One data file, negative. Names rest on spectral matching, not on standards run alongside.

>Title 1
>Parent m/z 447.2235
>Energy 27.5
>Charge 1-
59.014 (100.0) = C2H3O2-
225.149 (37.4) = C13H21O3-
387.202 (25.0) = C19H31O8- (C2H4O2 lost)
71.014 (20.0) = C3H3O2-
153.092 (20.0) = C9H13O2-
161.045 (17.6) = C6H9O5-
101.025 (10.9) = C4H5O3-
89.025 (8.1) = C3H5O3-
85.030 (6.7) = C4H5O2-
113.025 (6.6) = C5H5O3-
138.069 (5.5)
73.029 (4.5) = C3H5O2-
70.039 (3.5)
119.035 (3.3)
Assignment: Composition C21H35O10-; not identified further. Class: Prenol lipids. Estimated probability 1.00.

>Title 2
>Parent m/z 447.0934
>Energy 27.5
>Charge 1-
271.061 (100.0) = C15H11O5-
151.004 (72.4)
113.024 (64.9) = C5H5O3-
119.050 (49.1) = C8H7O-
85.030 (31.3) = C4H5O2-
175.025 (21.6) = C6H7O6-
107.014 (18.9)
59.014 (15.5) = C2H3O2-
65.003 (10.7) = C4HO-
99.009 (10.6) = C4H3O3-
71.014 (10.3) = C3H3O2-
95.014 (10.3) = C5H3O2-
447.093 (10.3) = C21H19O11- precursor
83.014 (8.9) = C4H3O2-
93.034 (7.7) = C6H5O-
177.019 (7.6) = C9H5O4-
75.009 (5.8) = C2H3O3-
269.046 (5.8) = C15H9O5-
272.065 (5.8)
103.003 (5.1) = C3H3O4-
270.049 (4.6)
63.024 (4.1) = C5H3-
Assignment: Composition C21H19O11-; not identified further. Class: Flavonoids. Estimated probability 1.00.

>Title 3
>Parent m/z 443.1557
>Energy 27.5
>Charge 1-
59.014 (100.0) = C2H3O2-
443.156 (47.5) = C20H27O11- precursor
401.145 (44.3) = C18H25O10- (C2H2O lost)
71.014 (32.5) = C3H3O2-
101.024 (25.8) = C4H5O3-
269.103 (24.4) = C13H17O6-
73.029 (19.9) = C3H5O2-
161.045 (16.6) = C6H9O5-
85.029 (16.4) = C4H5O2-
113.025 (16.0) = C5H5O3-
99.009 (10.0) = C4H3O3-
83.014 (6.5) = C4H3O2-
89.024 (5.8) = C3H5O3-
311.114 (5.5) = C15H19O7-
285.040 (4.0)
402.148 (3.4)
95.014 (3.2)
Assignment: C20H27O11-; most likely C20H28O11 as [M-H]-. No structure assigned. Class: Organooxygen compounds. Estimated probability 0.98.

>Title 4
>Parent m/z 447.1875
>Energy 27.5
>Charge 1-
57.034 (100.0) = C3H5O-
183.139 (62.4) = C11H19O2-
301.166 (59.2) = C15H25O6-
129.019 (53.3) = C5H5O4-
59.014 (49.2) = C2H3O2-
211.134 (44.4) = C12H19O3-
101.024 (39.2) = C4H5O3-
71.014 (37.8) = C3H3O2-
113.025 (35.1) = C5H5O3-
89.025 (22.5) = C3H5O3-
163.025 (19.7) = C5H7O6-
333.192 (18.4) = C16H29O7-
85.030 (17.4) = C4H5O2-
127.004 (15.4) = C5H3O4-
83.014 (15.3) = C4H3O2-
73.029 (13.4) = C3H5O2-
161.046 (12.5) = C6H9O5-
145.014 (11.1) = C5H5O5-
315.181 (9.4) = C16H27O6-
285.042 (9.0)
119.035 (8.4) = C4H7O4-
227.129 (7.8) = C12H19O4-
Assignment: C20H31O11-; most likely C20H32O11 as [M-H]-. No structure assigned. Estimated probability 0.84.

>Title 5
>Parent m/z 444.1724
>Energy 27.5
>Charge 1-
61.988 (100.0)
59.014 (10.4) = C2H3O2-
161.046 (5.4) = C6H9O5-
71.014 (5.2) = C3H3O2-
193.123 (3.3)
Assignment: The ion is best explained as C16H30NO13-.

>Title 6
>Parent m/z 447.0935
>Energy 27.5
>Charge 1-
447.093 (100.0) = C21H19O11- precursor
255.030 (75.2)
284.033 (70.4) = C15H8O6-•
227.035 (59.5) = C13H7O4-
285.040 (30.0)
59.014 (24.7)
256.036 (9.8)
61.988 (3.6)
228.039 (3.5)
71.014 (3.1)
89.024 (3.1)
151.004 (3.0)
387.203 (2.9)
Assignment: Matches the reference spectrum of Kaempferol-3-O-glucoside. Formula C21H20O11, ion [M-H]-, structure O=c1c(OC2OC(CO)C(O)C(O)C2O)c(-c2ccc(O)cc2)oc2cc(O)cc(O)c12. Regioisomers cannot be ruled out by MS2. Compound class: Phenylpropanoids and polyketides / Flavonoids. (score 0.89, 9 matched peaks).

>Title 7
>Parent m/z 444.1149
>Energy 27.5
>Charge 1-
168.030 (100.0) = C7H6NO4-
330.083 (33.3) = C13H16NO9-
269.046 (17.7) = C15H9O5-
59.014 (8.4) = C2H3O2-
138.032 (5.6)
113.025 (5.3) = C5H5O3-
169.034 (3.4)
Assignment: Ion C18H22NO12-; neutral C18H23NO12, RDBE 8; structure open.

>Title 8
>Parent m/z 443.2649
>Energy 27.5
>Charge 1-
59.014 (100.0) = C2H3O2-
71.014 (8.0) = C3H3O2-
401.254 (6.2) = C21H37O7- (C2H2O lost)
101.024 (4.3) = C4H5O3-
85.029 (3.9)
161.045 (3.5)
Assignment: Composition C23H39O8-; not identified further. Estimated probability 0.98.

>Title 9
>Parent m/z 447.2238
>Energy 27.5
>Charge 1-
447.223 (100.0) = C21H35O10- precursor
71.014 (80.6) = C3H3O2-
101.024 (48.2) = C4H5O3-
59.014 (45.8) = C2H3O2-
161.046 (43.6) = C6H9O5-
85.029 (36.2) = C4H5O2-
315.181 (33.4) = C16H27O6-
113.024 (31.3) = C5H5O3-
73.029 (30.7) = C3H5O2-
89.024 (26.1) = C3H5O3-
211.134 (19.7) = C12H19O3-
99.009 (18.1) = C4H3O3-
83.014 (9.9) = C4H3O2-
61.988 (9.8)
125.024 (8.2) = C6H5O3-
159.030 (6.8) = C6H7O5-
55.019 (6.1) = C3H3O-
95.014 (6.1) = C5H3O2-
149.046 (4.8) = C5H9O5-
57.035 (4.6) = C3H5O-
87.009 (4.5) = C3H3O3-
119.035 (4.5) = C4H7O4-
Assignment: Composition C21H35O10-; not identified further. Class: Prenol lipids. Estimated probability 1.00.

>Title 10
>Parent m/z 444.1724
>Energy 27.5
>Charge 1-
61.988 (100.0)
59.014 (10.4) = C2H3O2-
161.046 (5.4) = C6H9O5-
71.014 (5.2) = C3H3O2-
193.123 (3.3)
Assignment: Formula only (level 4): ion C16H30NO13-; adduct uncertain.

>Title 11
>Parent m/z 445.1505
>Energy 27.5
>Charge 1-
241.087 (100.0) = C15H13O3-
225.056 (42.1) = C14H9O3-
269.045 (13.9) = C15H9O5-
226.062 (7.2)
59.014 (7.1) = C2H3O2-
113.024 (7.1) = C5H5O3-
242.090 (6.6)
89.024 (4.0) = C3H5O3-
71.014 (3.8)
Assignment: C23H25O9-; most likely C23H26O9 as [M-H]-. No structure assigned. Class: Stilbenes. Estimated probability 0.97.

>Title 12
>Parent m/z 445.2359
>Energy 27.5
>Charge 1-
277.217 (100.0) = C18H29O2-
445.236 (26.3) = C22H38O7P- precursor
78.959 (19.4) = O3P-
167.012 (15.0) = C4H8O5P-
110.985 (13.1) = CH4O4P-
278.221 (7.1)
269.045 (6.8)
185.022 (3.6)
Assignment: C22H38O7P-; most likely C22H39O7P as [M-H]-. No structure assigned. Class: Glycerophospholipids. Estimated probability 0.98.
Chance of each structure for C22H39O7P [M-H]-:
- 0.13 CCC=CCC=CCC=CCCCCCCCC(=O)OCC(O)COP(=O)(O)OC (in silico)
- 0.04 CCC=CCC=CCC=CCCCCCCCC(=O)OC(CO)COP(=O)(O)OC (in silico)
- 0.83 none of these

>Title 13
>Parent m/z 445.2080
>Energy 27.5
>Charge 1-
113.025 (100.0) = C5H5O3-
331.176 (76.0) = C16H27O7-
269.046 (58.6)
71.014 (51.9) = C3H3O2-
161.046 (45.5) = C6H9O5-
101.024 (34.3) = C4H5O3-
85.030 (29.1) = C4H5O2-
59.014 (25.0) = C2H3O2-
73.029 (15.7) = C3H5O2-
99.009 (10.3) = C4H3O3-
69.035 (8.4) = C4H5O-
61.988 (8.0)
83.014 (8.0) = C4H3O2-
159.030 (5.7) = C6H7O5-
332.180 (5.7)
95.014 (5.5) = C5H3O2-
57.034 (5.0) = C3H5O-
89.024 (5.0) = C3H5O3-
87.009 (3.6)
270.050 (3.6)
117.034 (3.5)
175.024 (3.5)
Assignment: Composition C21H33O10-; not identified further. Class: Prenol lipids. Estimated probability 1.00.

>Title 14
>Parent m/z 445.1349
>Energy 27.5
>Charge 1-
107.050 (100.0) = C7H7O-
71.014 (94.4) = C3H3O2-
445.136 (84.7) = C19H25O12- precursor
161.046 (76.7) = C6H9O5-
401.145 (68.2) = C18H25O10- (CO2 lost)
169.014 (48.8) = C7H5O5-
125.025 (47.4) = C6H5O3-
331.067 (45.2) = C13H15O10-
101.024 (42.2) = C4H5O3-
113.024 (41.1) = C5H5O3-
73.029 (34.9) = C3H5O2-
85.030 (33.5) = C4H5O2-
99.009 (30.0) = C4H3O3-
59.014 (28.8) = C2H3O2-
61.988 (18.8)
89.024 (18.5) = C3H5O3-
269.102 (10.0)
287.077 (8.3) = C12H15O8-
95.014 (8.1) = C5H3O2-
159.030 (7.9) = C6H7O5-
83.014 (7.7) = C4H3O2-
269.045 (6.5)
Assignment: Composition C19H25O12-; not identified further. Class: Organooxygen compounds. Estimated probability 1.00.

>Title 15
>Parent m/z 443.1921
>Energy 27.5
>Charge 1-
443.192 (100.0) = C21H31O10- precursor
59.014 (36.6) = C2H3O2-
71.014 (26.2) = C3H3O2-
101.024 (17.9) = C4H5O3-
89.024 (15.2) = C3H5O3-
88.988 (10.9) = C2HO4-
85.030 (9.5) = C4H5O2-
113.024 (9.2) = C5H5O3-
119.035 (7.3) = C4H7O4-
173.045 (5.7) = C7H9O5-
353.088 (5.5)
73.029 (4.9) = C3H5O2-
179.035 (4.7) = C9H7O4-
83.014 (4.3) = C4H3O2-
135.045 (3.2) = C8H7O2-
161.046 (3.1) = C6H9O5-
95.014 (2.4) = C5H3O2-
123.045 (2.3) = C7H7O2-
122.037 (2.0)
329.087 (2.0)
87.009 (1.9) = C3H3O3-
99.009 (1.8) = C4H3O3-
Assignment: C21H31O10-; most likely C21H32O10 as [M-H]-. No structure assigned. Class: Prenol lipids. Estimated probability 0.96.
Chance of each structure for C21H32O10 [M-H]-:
- 0.16 dihydrophaseic acid 4-O-glucoside, CC(C=CC1(O)C2(C)COC1(C)CC(OC1OC(CO)C(O)C(O)C1O)C2)=CC(=O)O
- 0.84 none of these

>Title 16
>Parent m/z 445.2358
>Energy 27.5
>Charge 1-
277.217 (100.0) = C18H29O2-
445.235 (10.8) = C22H38O7P- precursor
278.221 (7.4)
78.959 (7.0) = O3P-
110.985 (5.6) = CH4O4P-
185.022 (4.6) = C4H10O6P-
269.046 (3.9)
167.011 (3.3)
Assignment: C22H38O7P-; most likely C22H39O7P as [M-H]-. No structure assigned. Class: Glycerophospholipids. Estimated probability 0.98.
Chance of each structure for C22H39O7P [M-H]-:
- 0.13 CCC=CCC=CCC=CCCCCCCCC(=O)OCC(O)COP(=O)(O)OC (in silico)
- 0.04 CCC=CCC=CCC=CCCCCCCCC(=O)OC(CO)COP(=O)(O)OC (in silico)
- 0.83 none of these

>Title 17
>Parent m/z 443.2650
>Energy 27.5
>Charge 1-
59.014 (100.0) = C2H3O2-
71.014 (3.6)
Assignment: Composition C23H39O8-; not identified further. Estimated probability 0.98.

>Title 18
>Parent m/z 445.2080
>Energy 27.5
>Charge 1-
59.014 (100.0) = C2H3O2-
89.024 (30.8) = C3H5O3-
179.056 (20.3) = C6H11O6-
71.014 (19.2) = C3H3O2-
125.024 (17.9) = C6H5O3-
168.006 (14.9) = C7H4O5-•
119.035 (11.8) = C4H7O4-
331.067 (10.1) = C13H15O10-
101.024 (9.3) = C4H5O3-
113.025 (8.9) = C5H5O3-
169.014 (5.8) = C7H5O5-
149.996 (5.3)
161.046 (5.0) = C6H9O5-
85.030 (3.7)
124.017 (3.4)
Assignment: C21H33O10-; most likely C21H34O10 as [M-H]-. No structure assigned. Class: Prenol lipids. Estimated probability 0.70.
Chance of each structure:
- 0.05 CC(C=CC1(O)C(C)(C)CC(OC2OC(CO)C(O)C(O)C2O)CC1(C)O)=CC(=O)O as [M-H]-
- 0.04 CC(=O)C=CC=C1C(C)(C)CC(OC2OC(CO)C(O)C(O)C2O)CC1(C)O as [M+HCOO]-
- 0.03 CC(=CCC(COC1OC(CO)C(O)C(O)C1O)C(C)C(=O)O)CC1CC(C)C(=O)O1 as [M-H]-
- 0.88 none of these

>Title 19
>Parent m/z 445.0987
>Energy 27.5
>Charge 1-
125.024 (100.0) = C6H5O3-
445.098 (93.8) = C18H21O13- precursor
168.006 (80.6) = C7H4O5-•
331.067 (50.5) = C13H15O10-
149.996 (37.4)
124.017 (24.6) = C6H4O3-•
59.014 (14.0) = C2H3O2-
169.014 (12.8) = C7H5O5-
123.009 (9.8)
113.025 (7.8) = C5H5O3-
313.057 (7.0) = C13H13O9-
151.040 (5.4) = C8H7O3-
131.035 (4.7) = C5H7O4-
69.035 (4.6) = C4H5O-
71.014 (4.5) = C3H3O2-
87.045 (4.4) = C4H7O2-
97.030 (4.0) = C5H5O2-
177.056 (3.8)
332.070 (3.8)
137.025 (3.7)
107.014 (3.3)
385.186 (3.1)
Assignment: C18H21O13-; most likely C18H22O13 as [M-H]-. No structure assigned. Estimated probability 1.00.

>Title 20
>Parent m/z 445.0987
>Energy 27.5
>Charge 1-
125.024 (100.0) = C6H5O3-
331.067 (82.2) = C13H15O10-
169.014 (80.0) = C7H5O5-
445.096 (38.4) = C18H21O13- precursor
168.006 (35.7) = C7H4O5-•
287.077 (13.6) = C12H15O8-
149.996 (12.8)
124.017 (11.0) = C6H4O3-•
332.070 (5.5)
123.009 (5.0)
113.024 (3.9)
59.014 (3.2)
313.058 (3.1)
Assignment: C18H21O13-; most likely C18H22O13 as [M-H]-. No structure assigned. Estimated probability 0.99.

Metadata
Study organism: Biancaea decapetala
Instrument: Q Exactive
Dataset: Reference metabolome of Biancaea decapetala, several tissues, redundant spectra removed
